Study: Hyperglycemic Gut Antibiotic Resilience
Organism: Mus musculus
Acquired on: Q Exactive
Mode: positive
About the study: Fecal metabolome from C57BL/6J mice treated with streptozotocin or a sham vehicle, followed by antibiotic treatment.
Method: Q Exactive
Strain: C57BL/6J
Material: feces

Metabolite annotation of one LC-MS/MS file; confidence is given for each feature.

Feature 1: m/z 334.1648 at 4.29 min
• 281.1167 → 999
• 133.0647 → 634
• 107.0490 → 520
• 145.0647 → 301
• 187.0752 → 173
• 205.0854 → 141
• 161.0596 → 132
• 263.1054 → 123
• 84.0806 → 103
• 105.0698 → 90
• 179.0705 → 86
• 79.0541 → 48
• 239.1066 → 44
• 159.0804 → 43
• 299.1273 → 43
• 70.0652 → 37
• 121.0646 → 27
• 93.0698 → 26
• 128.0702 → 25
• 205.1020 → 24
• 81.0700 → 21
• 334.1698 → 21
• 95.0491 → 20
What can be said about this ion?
C18H24NO5+; most likely C18H20O5 as [M+NH4]+. No structure assigned. Confidence 0.98.
Peak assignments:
79.0541 C6H7+
105.0698 C8H9+
107.0490 C7H7O+
133.0647 C9H9O+
145.0647 C10H9O+ (C8H15NO4 lost)
159.0804 C11H11O+ (C7H13NO4 lost)
161.0596 C10H9O2+ (C8H15NO3 lost)
179.0705 C10H11O3+ (C8H13NO2 lost)
187.0752 C12H11O2+ (C6H13NO3 lost)
205.0854 C12H13O3+ (C6H11NO2 lost)
239.1066 C16H15O2+ (C2H9NO3 lost)
263.1054 C18H15O2+ (H9NO3 lost)
281.1167 C18H17O3+ (2 H2O + NH3 lost)
299.1273 C18H19O4+ (H2O + NH3 lost)

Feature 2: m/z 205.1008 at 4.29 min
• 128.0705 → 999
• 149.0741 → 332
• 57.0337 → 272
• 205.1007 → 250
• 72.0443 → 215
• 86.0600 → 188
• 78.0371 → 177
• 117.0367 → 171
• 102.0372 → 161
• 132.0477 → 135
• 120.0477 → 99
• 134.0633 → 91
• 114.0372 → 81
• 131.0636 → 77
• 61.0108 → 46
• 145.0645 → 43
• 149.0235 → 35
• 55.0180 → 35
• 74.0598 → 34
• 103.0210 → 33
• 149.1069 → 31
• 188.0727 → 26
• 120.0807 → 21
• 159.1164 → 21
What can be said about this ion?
C8H17N2O2S+; most likely C8H16N2O2S as [M+H]+. No structure assigned. Likely class: Carboxylic acids and derivatives. Confidence 0.95.
Peak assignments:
57.0337 C3H5O+ (C5H12N2OS lost)
61.0108 C2H5S+ (C6H12N2O2 lost)
72.0443 C3H6NO+ (C5H11NOS lost)
78.0371 C2H8NS+ (C6H9NO2 lost)
86.0600 C4H8NO+ (C4H9NOS lost)
102.0372 C4H8NS+ (C4H9NO2 lost)
114.0372 C5H8NS+ (C3H9NO2 lost)
117.0367 C5H9OS+ (C3H8N2O lost)
120.0477 C4H10NOS+ (C4H7NO lost)
128.0705 C6H10NO2+ (C2H7NS lost)
131.0636 C5H11N2S+ (C3H6O2 lost)
132.0477 C5H10NOS+ (C3H7NO lost)
134.0633 C5H12NOS+ (C3H5NO lost)
149.0741 C5H13N2OS+ (C3H4O lost)
205.1007 precursor
Chance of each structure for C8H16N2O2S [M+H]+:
10% CCC(=O)NCCC(=O)NCCS (in silico)
90% other

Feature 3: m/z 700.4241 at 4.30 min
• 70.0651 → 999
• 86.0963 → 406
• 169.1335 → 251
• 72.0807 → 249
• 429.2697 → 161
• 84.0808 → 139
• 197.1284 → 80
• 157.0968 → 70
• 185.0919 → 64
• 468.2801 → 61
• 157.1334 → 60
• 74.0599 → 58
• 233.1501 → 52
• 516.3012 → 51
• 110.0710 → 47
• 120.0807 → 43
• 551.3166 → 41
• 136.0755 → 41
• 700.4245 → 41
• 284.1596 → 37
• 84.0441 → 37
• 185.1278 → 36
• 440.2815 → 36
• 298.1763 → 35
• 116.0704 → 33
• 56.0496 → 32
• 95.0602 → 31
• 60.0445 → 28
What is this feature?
C32H58N7O10+; most likely C32H57N7O10 as [M+H]+. No structure assigned. Confidence 0.97.
Peak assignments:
70.0651 C4H8N+
72.0807 C4H10N+
74.0599 C3H8NO+
84.0808 C5H10N+
86.0963 C5H12N+
110.0710 C5H8N3+
120.0807 C8H10N+
136.0755 C8H10NO+
157.0968 C7H13N2O2+
157.1334 C8H17N2O+
169.1335 C9H17N2O+
185.0919 C8H13N2O3+
197.1284 C10H17N2O2+
551.3166 C26H43N6O7+ (C6H15NO3 lost)
700.4245 precursor

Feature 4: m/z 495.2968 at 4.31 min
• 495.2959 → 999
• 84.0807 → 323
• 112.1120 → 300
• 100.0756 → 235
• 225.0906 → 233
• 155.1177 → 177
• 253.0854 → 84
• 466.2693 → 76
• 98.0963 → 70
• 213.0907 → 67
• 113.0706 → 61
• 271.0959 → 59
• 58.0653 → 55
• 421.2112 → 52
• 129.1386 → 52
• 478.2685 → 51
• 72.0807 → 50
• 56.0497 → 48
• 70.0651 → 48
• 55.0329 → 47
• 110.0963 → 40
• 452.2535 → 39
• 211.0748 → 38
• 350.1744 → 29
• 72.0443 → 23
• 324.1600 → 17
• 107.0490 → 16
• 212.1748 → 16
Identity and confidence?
C28H39N4O4+; most likely C28H38N4O4 as [M+H]+. No structure assigned. Likely class: Macrolactams. Confidence 0.97.
Peak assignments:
56.0497 C3H6N+
58.0653 C3H8N+
70.0651 C4H8N+
72.0443 C3H6NO+
72.0807 C4H10N+
84.0807 C5H10N+
98.0963 C6H12N+
100.0756 C5H10NO+
107.0490 C7H7O+
110.0963 C7H12N+
112.1120 C7H14N+
113.0706 C5H9N2O+
129.1386 C7H17N2+
155.1177 C8H15N2O+
211.0748 C14H11O2+
212.1748 C11H22N3O+
213.0907 C14H13O2+
225.0906 C15H13O2+
253.0854 C16H13O3+
324.1600 C20H22NO3+ (C8H17N3O lost)
350.1744 C22H24NO3+ (C6H15N3O lost)
421.2112 C25H29N2O4+ (C3H10N2 lost)
452.2535 C26H34N3O4+ (C2H5N lost)
466.2693 C27H36N3O4+ (CH3N lost)
478.2685 C28H36N3O4+ (NH3 lost)
495.2959 precursor
Chance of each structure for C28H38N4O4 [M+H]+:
17% O=C1CC2NCCCNCCCCN(CCCN1)C(=O)CCc1ccc(O)c(c1)Oc1ccc2cc1 (in silico)
3% O=C1CC2NCCCNCCCCN(CCCN1)C(=O)C(Cc1ccc(O)cc1)c1cc2ccc1O (in silico)
80% other

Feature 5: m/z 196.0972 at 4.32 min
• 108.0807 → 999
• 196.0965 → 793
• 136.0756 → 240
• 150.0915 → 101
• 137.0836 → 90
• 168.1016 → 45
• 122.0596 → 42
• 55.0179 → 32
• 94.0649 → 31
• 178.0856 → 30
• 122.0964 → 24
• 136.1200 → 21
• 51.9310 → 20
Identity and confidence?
Composition C10H14NO3+; not identified further. Confidence 1.00.
Peak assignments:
108.0807 C7H10N+ (C3H4O3 lost)
122.0596 C7H8NO+ (C3H6O2 lost)
136.0756 C8H10NO+ (C2H4O2 lost)
150.0915 C9H12NO+ (CH2O2 lost)
168.1016 C9H14NO2+ (CO lost)
196.0965 precursor

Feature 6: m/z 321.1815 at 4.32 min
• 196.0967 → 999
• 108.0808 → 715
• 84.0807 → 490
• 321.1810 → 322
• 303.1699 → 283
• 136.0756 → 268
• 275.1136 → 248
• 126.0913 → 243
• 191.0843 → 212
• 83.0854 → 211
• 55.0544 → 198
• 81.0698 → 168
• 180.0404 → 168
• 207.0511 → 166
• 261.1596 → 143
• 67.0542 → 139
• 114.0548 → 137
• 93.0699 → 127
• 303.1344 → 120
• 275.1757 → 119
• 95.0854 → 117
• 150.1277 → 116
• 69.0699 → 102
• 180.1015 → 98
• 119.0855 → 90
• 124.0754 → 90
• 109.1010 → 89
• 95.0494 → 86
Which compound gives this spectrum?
Best ion formula, uncertain: C17H25N2O4+. Another ion of the same compound would help confirm this. Confidence 0.66.
Peak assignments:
55.0544 C4H7+
67.0542 C5H7+
69.0699 C5H9+
81.0698 C6H9+
83.0854 C6H11+
84.0807 C5H10N+
93.0699 C7H9+
95.0494 C6H7O+
95.0854 C7H11+
108.0808 C7H10N+
109.1010 C8H13+
114.0548 C5H8NO2+
119.0855 C9H11+
124.0754 C7H10NO+ (C10H15NO3 lost)
126.0913 C7H12NO+ (C10H13NO3 lost)
136.0756 C8H10NO+ (C9H15NO3 lost)
150.1277 C10H16N+ (C7H9NO4 lost)
180.0404 C9H8O4+•
180.1015 C10H14NO2+ (C7H11NO2 lost)
191.0843 C15H11+ (C2H14N2O4 lost)
196.0967 C10H14NO3+ (C7H11NO lost)
207.0511 C10H9NO4+•
261.1596 C15H21N2O2+ (C2H4O2 lost)
275.1136 C15H17NO4+•
275.1757 C16H23N2O2+ (CH2O2 lost)
303.1699 C17H23N2O3+ (H2O lost)
321.1810 precursor

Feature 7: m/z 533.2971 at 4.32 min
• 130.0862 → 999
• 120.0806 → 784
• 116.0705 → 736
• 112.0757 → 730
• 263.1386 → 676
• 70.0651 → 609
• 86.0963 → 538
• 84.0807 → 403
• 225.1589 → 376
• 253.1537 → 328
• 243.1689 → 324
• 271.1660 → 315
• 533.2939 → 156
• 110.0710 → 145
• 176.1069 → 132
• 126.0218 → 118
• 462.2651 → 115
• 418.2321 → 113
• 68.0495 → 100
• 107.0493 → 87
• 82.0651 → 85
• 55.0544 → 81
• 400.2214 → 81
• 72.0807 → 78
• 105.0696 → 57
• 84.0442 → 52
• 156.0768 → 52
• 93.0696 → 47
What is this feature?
C27H41N4O7+; most likely C27H40N4O7 as [M+H]+. No structure assigned. Confidence 0.96.
Peak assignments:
55.0544 C4H7+
68.0495 C4H6N+
70.0651 C4H8N+
72.0807 C4H10N+
82.0651 C5H8N+
84.0442 C4H6NO+
84.0807 C5H10N+
86.0963 C5H12N+
93.0696 C7H9+
105.0696 C8H9+
107.0493 C7H7O+
110.0710 C5H8N3+
112.0757 C6H10NO+
116.0705 C5H10NO2+
120.0806 C8H10N+
130.0862 C6H12NO2+
156.0768 C6H10N3O2+
176.1069 C11H14NO+
225.1589 C12H21N2O2+
243.1689 C12H23N2O3+
253.1537 C13H21N2O3+
263.1386 C14H19N2O3+
271.1660 C13H23N2O4+
400.2214 C22H30N3O4+ (C5H11NO3 lost)
418.2321 C22H32N3O5+ (C5H9NO2 lost)
462.2651 C27H34N4O3+•
533.2939 precursor

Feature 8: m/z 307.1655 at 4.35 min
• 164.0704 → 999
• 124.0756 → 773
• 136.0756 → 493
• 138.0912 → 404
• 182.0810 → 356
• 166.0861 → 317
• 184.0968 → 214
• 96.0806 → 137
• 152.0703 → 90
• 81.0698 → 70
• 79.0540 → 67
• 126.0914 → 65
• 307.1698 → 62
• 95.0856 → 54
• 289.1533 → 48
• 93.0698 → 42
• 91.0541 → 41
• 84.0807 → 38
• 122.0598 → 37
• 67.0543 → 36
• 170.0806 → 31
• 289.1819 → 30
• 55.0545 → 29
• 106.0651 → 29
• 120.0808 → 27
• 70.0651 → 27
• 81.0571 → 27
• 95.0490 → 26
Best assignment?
Best ion formula, uncertain: C16H23N2O4+. Confidence 0.72.
Peak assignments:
79.0540 C6H7+
81.0698 C6H9+
91.0541 C7H7+
93.0698 C7H9+
95.0856 C7H11+
96.0806 C6H10N+
124.0756 C7H10NO+ (C9H13NO3 lost)
126.0914 C7H12NO+ (C9H11NO3 lost)
136.0756 C8H10NO+ (C8H13NO3 lost)
138.0912 C8H12NO+ (C8H11NO3 lost)
152.0703 C8H10NO2+ (C8H13NO2 lost)
164.0704 C9H10NO2+ (C7H13NO2 lost)
166.0861 C9H12NO2+ (C7H11NO2 lost)
182.0810 C9H12NO3+ (C7H11NO lost)
184.0968 C9H14NO3+ (C7H9NO lost)
289.1533 C16H21N2O3+ (H2O lost)
